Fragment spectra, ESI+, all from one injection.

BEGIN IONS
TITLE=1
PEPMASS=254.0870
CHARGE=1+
61.029 7 C2H5O2+
70.990 6
71.014 10 C3H3O2+
75.045 22 C3H7O2+
87.045 5 C4H7O2+
103.039 24 C4H7O3+
131.034 7 C5H7O4+
159.029 58 C6H7O5+
187.024 8 C7H7O6+
219.050 100 C8H11O7+
END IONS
C8H16NO8+; most likely C8H12O8 as [M+NH4]+. No structure assigned. Estimated probability 0.98. Collision energy 27.5.
Chance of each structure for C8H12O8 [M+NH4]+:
  COC(=O)C(O)C(O)(C(=O)OC)C(=O)OC (in silico), p=13%
  COC(=O)C(O)C(O)(CC(=O)O)C(=O)OC, p=9%
  something else, p=78%

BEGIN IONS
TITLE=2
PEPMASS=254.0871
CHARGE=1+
56.966 33
71.013 41 C3H3O2+
103.039 21 C4H7O3+
110.072 31
131.034 38 C5H7O4+
157.049 21 C7H9O4+
159.029 100 C6H7O5+
163.123 20
208.145 23
219.050 52 C8H11O7+
END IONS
C8H16NO8+; most likely C8H12O8 as [M+NH4]+. No structure assigned. Estimated probability 0.97. Collision energy 27.5.

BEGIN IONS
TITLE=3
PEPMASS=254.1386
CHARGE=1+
60.082 87 C3H10N+
91.055 10 C7H7+
93.034 10 C6H5O+
107.050 7 C7H7O+
111.044 38 C6H7O2+
125.060 48 C7H9O2+
149.060 91 C9H9O2+
153.055 100 C8H9O3+
195.065 75 C10H11O4+
254.138 44 C13H20NO4+ precursor
END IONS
Ion formula C13H20NO4+; adduct and structure open. Class: Carboxylic acids and derivatives. Estimated probability 1.00. Collision energy 27.5.

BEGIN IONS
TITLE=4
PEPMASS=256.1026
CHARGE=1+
57.034 35 C3H5O+
72.082 76
101.024 28 C4H5O3+
107.050 40 C7H7O+
115.039 50 C5H7O3+
124.039 43
129.018 47 C5H5O4+
157.013 31 C6H5O5+
161.045 41 C6H9O5+
189.039 100 C7H9O6+
END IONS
Ion formula C8H18NO8+; adduct and structure open. Estimated probability 1.00. Collision energy 27.5.

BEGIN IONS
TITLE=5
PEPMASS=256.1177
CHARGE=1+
132.044 13 C8H6NO+
136.076 47 C8H10NO+
137.060 18 C8H9O2+
149.047 13 C8H7NO2+•
162.055 12 C9H8NO2+
163.063 14 C9H9NO2+•
164.071 41 C9H10NO2+
178.086 65 C10H12NO2+
196.097 100 C10H14NO3+
256.118 80 C12H18NO5+ precursor
END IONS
Ion formula C12H18NO5+; adduct and structure open. Estimated probability 1.00. Collision energy 27.5.

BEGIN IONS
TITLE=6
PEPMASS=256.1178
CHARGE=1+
132.044 17 C8H6NO+
136.076 50 C8H10NO+
149.047 18 C8H7NO2+•
153.018 17 C7H5O4+
162.055 15 C9H8NO2+
163.063 14 C9H9NO2+•
164.071 48 C9H10NO2+
178.086 69 C10H12NO2+
196.097 100 C10H14NO3+
256.118 94 C12H18NO5+ precursor
END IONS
Ion formula C12H18NO5+; adduct and structure open. Estimated probability 1.00. Collision energy 27.5.

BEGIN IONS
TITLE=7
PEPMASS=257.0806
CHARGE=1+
79.055 5 C6H7+
107.050 15 C7H7O+
135.044 19 C8H7O2+
147.044 4 C9H7O2+
163.039 81 C9H7O3+
183.080 5 C13H11O+
211.075 7 C14H11O2+
214.062 3
229.086 100 C14H13O3+
257.081 51 C15H13O4+ precursor
END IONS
Ion formula C15H13O4+; adduct and structure open. Estimated probability 1.00. Collision energy 27.5.

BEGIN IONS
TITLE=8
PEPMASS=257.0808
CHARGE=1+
67.019 7 C4H3O+
68.998 4 C3HO2+
79.055 4 C6H7+ (*c1ccccc1)
103.055 23 C8H7+
107.050 4 C7H7O+
131.049 41 C9H7O+
153.018 100 C7H5O4+
171.029 26
173.059 3 C11H9O2+
257.081 93 C15H13O4+ precursor
END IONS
[M+H]+ of Pinocembrin (C15H12O4); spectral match. O=C1CC(c2ccccc2)Oc2cc(O)cc(O)c21 Regioisomers cannot be ruled out by MS2. Compound class: Flavonoids. Collision energy 27.5.

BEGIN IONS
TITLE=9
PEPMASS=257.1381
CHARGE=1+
57.034 6 C3H5O+
79.055 5 C6H7+
103.054 4
105.070 31 C8H9+
122.036 4
133.065 48 C9H9O+
137.060 100 C8H9O2+
165.091 21 C10H13O2+
175.076 4 C11H11O2+
183.102 5 C10H15O3+
END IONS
C13H21O5+; most likely C13H20O5 as [M+H]+. No structure assigned. Estimated probability 0.98. Collision energy 27.5.
Chance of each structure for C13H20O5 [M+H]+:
  2-[4-(3-Hydroxypropyl)-2-methoxyphenoxy]-1,3-propanediol, COc1cc(CCCO)ccc1OC(CO)CO, p=50%
  something else, p=50%

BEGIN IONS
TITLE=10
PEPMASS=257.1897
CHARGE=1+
105.070 24 C8H9+
119.086 21 C9H11+
121.101 54 C9H13+
143.085 18 C11H11+
145.101 20 C11H13+
157.101 25 C12H13+
159.117 27 C12H15+
173.132 29 C13H17+
199.148 32 C15H19+
257.190 100 C18H25O+ precursor
END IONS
Ion formula C18H25O+; adduct and structure open. Class: Prenol lipids. Estimated probability 1.00. Collision energy 27.5.

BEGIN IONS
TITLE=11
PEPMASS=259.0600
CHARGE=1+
68.998 4 C3HO2+
98.097 4
121.029 20 C7H5O2+
123.044 6
149.023 100 C8H5O3+
157.065 10 C11H9O+
185.060 16 C12H9O2+
213.055 18 C13H9O3+
231.065 76 C13H11O4+
259.060 53 C14H11O5+ precursor
END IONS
Level 3: related to the [M+H-H2O]+ ion of Taxifolin, O=C1c2c(O)cc(O)cc2OC(c2ccc(O)c(O)c2)C1O, with -CO (-27.9949 Da). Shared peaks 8, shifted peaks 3. Ion formula C14H11O5+. The link is tentative. Collision energy 27.5.

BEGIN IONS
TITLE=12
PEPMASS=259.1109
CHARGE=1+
56.050 45 C3H6N+
85.011 20 C4H5S+
98.097 69 C6H12N+
102.055 16 C4H8NO2+
113.042 32 C6H9S+
116.017 30 C4H6NOS+
156.084 47 C8H14NS+
156.102 56 C8H14NO2+
216.069 16 C9H14NO3S+
259.111 100 C11H19N2O3S+ precursor
END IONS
C11H19N2O3S+; most likely C11H18N2O3S as [M+H]+. No structure assigned. Class: Carboxylic acids and derivatives. Estimated probability 0.91. Collision energy 27.5.

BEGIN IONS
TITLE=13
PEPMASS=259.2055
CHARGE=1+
69.071 32 C5H9+
71.050 30 C4H7O+
85.065 28 C5H9O+
119.086 55 C9H11+
133.101 35 C10H13+
145.101 40 C11H13+
159.117 34 C12H15+
161.133 41 C12H17+
175.148 90 C13H19+
259.206 100 C18H27O+ precursor
END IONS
Ion formula C18H27O+; adduct and structure open. Estimated probability 1.00. Collision energy 27.5.

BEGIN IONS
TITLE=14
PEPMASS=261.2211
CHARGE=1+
67.055 50 C5H7+
79.055 66 C6H7+
81.071 53 C6H9+
93.070 83 C7H9+
95.086 41 C7H11+
107.086 55 C8H11+
121.101 47 C9H13+
135.117 40 C10H15+
243.211 34 C18H27+
261.221 100 C18H29O+ precursor
END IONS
Ion formula C18H29O+; adduct and structure open. Estimated probability 1.00. Collision energy 27.5.

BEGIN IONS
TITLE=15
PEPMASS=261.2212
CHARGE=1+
67.055 46 C5H7+
79.055 58 C6H7+
81.071 52 C6H9+
93.070 76 C7H9+
95.086 40 C7H11+
107.086 54 C8H11+
121.101 43 C9H13+
135.117 34 C10H15+
243.211 34 C18H27+
261.221 100 C18H29O+ precursor
END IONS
Ion formula C18H29O+; adduct and structure open. Estimated probability 1.00. Collision energy 27.5.

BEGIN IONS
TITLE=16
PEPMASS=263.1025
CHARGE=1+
70.066 12 C4H8N+
116.071 25 C5H10NO2+
120.081 33 C8H10N+
130.065 45 C9H8N+
132.044 15 C8H6NO+
157.076 100 C10H9N2+
158.060 45 C10H8NO+
175.087 55 C10H11N2O+
203.081 18 C11H11N2O2+
221.092 22 C11H13N2O3+
END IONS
C13H15N2O4+; most likely C13H14N2O4 as [M+H]+. No structure assigned. Class: Indoles and derivatives. Estimated probability 0.98. Collision energy 27.5.
Chance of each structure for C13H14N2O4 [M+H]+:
  CC(=O)N1C(C(=O)O)CC2(O)c3ccccc3NC12, p=40%
  2-acetamido-3-(2-oxo-1,3-dihydroindol-3-yl)propanoic acid, CC(=O)NC(CC1C(=O)Nc2ccccc21)C(=O)O, p=16%
  something else, p=44%

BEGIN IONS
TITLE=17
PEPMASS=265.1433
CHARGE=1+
91.055 52 C7H7+
105.070 74 C8H9+
119.086 100 C9H11+
121.065 54 C8H9O+
135.081 85 C9H11O+
147.080 47 C10H11O+
159.081 46 C11H11O+
175.075 77 C11H11O2+
203.107 52 C13H15O2+
265.143 50 C15H21O4+ precursor
END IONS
Ion formula C15H21O4+; adduct and structure open. Estimated probability 1.00. Collision energy 27.5.

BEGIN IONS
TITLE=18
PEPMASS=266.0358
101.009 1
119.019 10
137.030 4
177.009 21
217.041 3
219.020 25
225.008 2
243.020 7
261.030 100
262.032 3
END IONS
Unknown. Collision energy 27.5.

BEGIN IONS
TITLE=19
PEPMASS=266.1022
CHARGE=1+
60.045 10 C2H6NO+
88.040 61 C3H6NO2+
91.055 87 C7H7+
102.055 100 C4H8NO2+
130.050 2
146.060 3
148.060 54 C5H10NO4+
206.081 3
220.097 4
248.092 2
END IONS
C13H16NO5+; most likely C13H15NO5 as [M+H]+. No structure assigned. Class: Carboxylic acids and derivatives. Estimated probability 0.99. Collision energy 27.5.

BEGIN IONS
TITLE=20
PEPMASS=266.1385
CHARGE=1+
72.081 70 C4H10N+
89.039 5 C7H5+
90.092 15 C4H12NO+
117.034 19 C8H5O+
145.028 53 C9H5O2+
149.060 7 C9H9O2+
153.018 2
177.055 100 C10H9O3+
221.081 16 C12H13O4+
266.138 12 C14H20NO4+ precursor
END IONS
Ion formula C14H20NO4+; adduct and structure open. Class: Cinnamic acids and derivatives. Estimated probability 1.00. Collision energy 27.5.

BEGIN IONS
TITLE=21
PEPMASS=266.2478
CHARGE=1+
71.086 2
137.023 9
138.027 7
150.128 7 C10H16N+
152.143 14 C10H18N+
166.159 4
168.138 4 C10H18NO+
192.175 3
222.222 100 C15H28N+
266.248 77 C17H32NO+ precursor
END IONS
Ion formula C17H32NO+; adduct and structure open. Estimated probability 0.99. Collision energy 27.5.

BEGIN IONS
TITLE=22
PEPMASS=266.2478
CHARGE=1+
71.086 3
81.034 5 C5H5O+
81.071 3
150.128 5 C10H16N+
152.144 4
166.159 10 C11H20N+
168.138 3
192.175 7 C13H22N+
222.222 100 C15H28N+
266.248 81 C17H32NO+ precursor
END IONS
Ion formula C17H32NO+; adduct and structure open. Estimated probability 0.99. Collision energy 27.5.

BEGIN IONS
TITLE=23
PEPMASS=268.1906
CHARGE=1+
108.081 10 C7H10N+
122.097 8 C8H12N+
136.112 4
150.128 17 C10H16N+
151.136 8
178.159 4 C12H20N+
194.118 3
224.164 100 C13H22NO2+
226.180 5 C13H24NO2+
268.191 51 C15H26NO3+ precursor
END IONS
Ion formula C15H26NO3+; adduct and structure open. Estimated probability 0.96. Collision energy 27.5.

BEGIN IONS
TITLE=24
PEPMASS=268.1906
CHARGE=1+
108.081 11 C7H10N+
122.097 9 C8H12N+
136.112 3
150.128 17 C10H16N+
151.136 8
178.159 4
194.118 3
224.164 100 C13H22NO2+
226.180 4
268.191 47 C15H26NO3+ precursor
END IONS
Ion formula C15H26NO3+; adduct and structure open. Estimated probability 0.96. Collision energy 27.5.

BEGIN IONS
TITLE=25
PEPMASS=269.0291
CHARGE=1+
95.050 22
105.034 18 C7H5O+
107.049 37 C7H7O+
123.044 19 C7H7O2+
133.028 20 C8H5O2+
151.039 28 C8H7O3+
161.023 26 C9H5O3+
179.034 100 C9H7O4+
207.029 70 C10H7O5+
223.024 20 C10H7O6+
END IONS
Ion formula C11H9O8+; adduct and structure open. Estimated probability 0.96. Collision energy 27.5.

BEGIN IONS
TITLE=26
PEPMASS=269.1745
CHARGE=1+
57.034 37 C3H5O+
67.055 77 C5H7+
69.071 30 C5H9+
79.055 42 C6H7+
81.071 100 C6H9+
93.070 72 C7H9+
95.086 26 C7H11+
107.086 37 C8H11+
149.132 46 C11H17+
269.174 42 C15H25O4+ precursor
END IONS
Ion formula C15H25O4+; adduct and structure open. Estimated probability 1.00. Collision energy 27.5.

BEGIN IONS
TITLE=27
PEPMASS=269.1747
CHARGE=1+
57.034 36 C3H5O+
67.055 75 C5H7+
69.071 32 C5H9+
79.055 46 C6H7+
81.071 100 C6H9+
93.070 73 C7H9+
95.086 27 C7H11+
107.086 42 C8H11+
149.133 49 C11H17+
269.175 38 C15H25O4+ precursor
END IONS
Ion formula C15H25O4+; adduct and structure open. Estimated probability 1.00. Collision energy 27.5.

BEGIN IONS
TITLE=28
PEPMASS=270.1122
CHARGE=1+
67.055 1
81.070 1
88.076 2
150.136 1
186.055 3
199.063 31 C12H9NO2+•
228.102 100 C14H14NO2+
229.104 2
270.112 41 C16H16NO3+ precursor
END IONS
C16H16NO3+; most likely C16H15NO3 as [M+H]+. No structure assigned. Estimated probability 0.90. Collision energy 27.5.

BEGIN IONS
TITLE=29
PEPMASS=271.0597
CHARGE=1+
121.029 8 C7H5O2+
137.023 1 C7H5O3+
141.069 1 C11H9+
145.065 1
153.018 2 C7H5O4+
169.065 2 C12H9O+
197.060 3 C13H9O2+
215.070 1 C13H11O3+
243.065 1 C14H11O4+
271.060 100 C15H11O5+ precursor
END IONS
Ion formula C15H11O5+; adduct and structure open. Class: Flavonoids. Estimated probability 1.00. Collision energy 27.5.

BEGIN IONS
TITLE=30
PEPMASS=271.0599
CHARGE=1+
55.055 3
57.034 2 C3H5O+
67.055 4
68.998 2 C3HO2+
81.070 6
91.055 3 C7H7+
95.086 7
119.049 5 C8H7O+
153.018 10 C7H5O4+
271.060 100 C15H11O5+ precursor
END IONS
Ion formula C15H11O5+; adduct and structure open. Estimated probability 1.00. Collision energy 27.5.

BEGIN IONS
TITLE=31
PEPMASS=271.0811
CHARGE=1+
85.029 22 C4H5O2+
109.029 20 C6H5O2+
127.039 24 C6H7O3+
135.044 31 C8H7O2+
151.039 100 C8H7O3+
163.039 23 C9H7O3+
181.050 86 C9H9O4+
217.050 22 C12H9O4+
223.060 22 C11H11O5+
235.060 34 C12H11O5+
END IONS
Ion formula C12H15O7+; adduct and structure open. Estimated probability 0.99. Collision energy 27.5.

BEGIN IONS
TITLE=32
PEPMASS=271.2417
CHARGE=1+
81.071 33 C6H9+
93.070 19 C7H9+
95.086 34 C7H11+
105.070 20 C8H9+
107.086 24 C8H11+
109.101 24 C8H13+
119.086 20 C9H11+
133.101 20 C10H13+
161.132 18 C12H17+
271.242 100 C20H31+ precursor
END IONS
Ion formula C20H31+; adduct and structure open. Estimated probability 1.00. Collision energy 27.5.

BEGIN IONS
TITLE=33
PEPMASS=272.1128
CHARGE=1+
120.045 55 C7H6NO+
130.029 31
134.060 31 C8H8NO+
148.039 29 C8H6NO2+
152.070 29 C8H10NO2+
162.055 63 C9H8NO2+
180.066 38 C9H10NO3+
194.081 44 C10H12NO3+
212.092 100 C10H14NO4+
272.112 38 C12H18NO6+ precursor
END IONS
C12H18NO6+; most likely C12H17NO6 as [M+H]+. No structure assigned. Estimated probability 0.92. Collision energy 27.5.

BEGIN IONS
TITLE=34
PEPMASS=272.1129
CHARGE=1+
56.966 6
85.029 12 C4H5O2+
92.050 59 C6H6N+
94.066 10 C6H8N+
97.029 6 C5H5O2+
110.060 100 C6H8NO+
163.044 6
169.044 6
178.049 14 C9H8NO3+
272.113 31 C12H18NO6+ precursor
END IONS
C12H18NO6+; most likely C12H17NO6 as [M+H]+. No structure assigned. Estimated probability 0.95. Collision energy 27.5.

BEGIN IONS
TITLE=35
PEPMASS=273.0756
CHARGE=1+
79.055 1
95.050 1
107.050 100 C7H7O+
108.053 1
119.050 1
123.044 4 C7H7O2+
147.044 3
153.018 5 C7H5O4+
167.034 5 C8H7O4+
273.075 8 C15H13O5+ precursor
END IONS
C15H13O5+; most likely C15H12O5 as [M+H]+. No structure assigned. Estimated probability 0.80. Collision energy 27.5.
Chance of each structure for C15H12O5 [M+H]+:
  BIDD:ER0071, O=C1c2c(O)cc(O)cc2OCC1c1ccc(O)cc1, p=15%
  O=C1c2c(O)cc(O)cc2OC1Cc1ccc(O)cc1 (in silico), p=3%
  something else, p=82%

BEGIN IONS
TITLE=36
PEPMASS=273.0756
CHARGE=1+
68.998 3
111.008 4
123.044 100 C7H7O2+
135.044 5 C8H7O2+
139.039 6 C7H7O3+
147.044 10 C9H7O2+
163.039 3 C9H7O3+
163.075 2
189.055 3
273.076 24 C15H13O5+ precursor
END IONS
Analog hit: Melilitocarpan B | COc1ccc2c(c1O)OCC1c3ccc(O)cc3OC21 | [M+H]+ | delta -14.0157 | -CH2. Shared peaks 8, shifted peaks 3. Likely C15H12O5, observed as [M+H]+. Most simply one CH2 fewer (demethylated form or lower homolog), position undetermined. The scaffold is a hypothesis. Collision energy 27.5.

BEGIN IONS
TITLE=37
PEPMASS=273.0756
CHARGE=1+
79.055 1
95.050 1
107.050 100 C7H7O+
108.053 1
123.044 4
147.044 1
153.018 2
167.034 4 C8H7O4+
273.076 5 C15H13O5+ precursor
END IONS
C15H13O5+; most likely C15H12O5 as [M+H]+. No structure assigned. Estimated probability 0.79. Collision energy 27.5.
Chance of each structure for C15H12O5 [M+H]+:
  BIDD:ER0071, O=C1c2c(O)cc(O)cc2OCC1c1ccc(O)cc1, p=15%
  O=C1c2c(O)cc(O)cc2OC1Cc1ccc(O)cc1 (in silico), p=3%
  something else, p=82%

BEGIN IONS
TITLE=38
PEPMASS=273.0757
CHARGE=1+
81.071 3
111.008 3
123.044 100 C7H7O2+
135.044 6 C8H7O2+
139.039 3 C7H7O3+
147.044 9 C9H7O2+
153.018 3 C7H5O4+
163.039 6 C9H7O3+
189.055 4
273.076 21 C15H13O5+ precursor
END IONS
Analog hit: Melilitocarpan B | COc1ccc2c(c1O)OCC1c3ccc(O)cc3OC21 | [M+H]+ | delta -14.0157 | -CH2. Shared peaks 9, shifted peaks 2. That gives C15H12O5 ([M+H]+). The scaffold is a hypothesis. Collision energy 27.5.

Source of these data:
Study organism: Cheniella glauca
Acquired on: Q Exactive
Project: Reference metabolome of Cheniella glauca, several tissues, redundant spectra removed
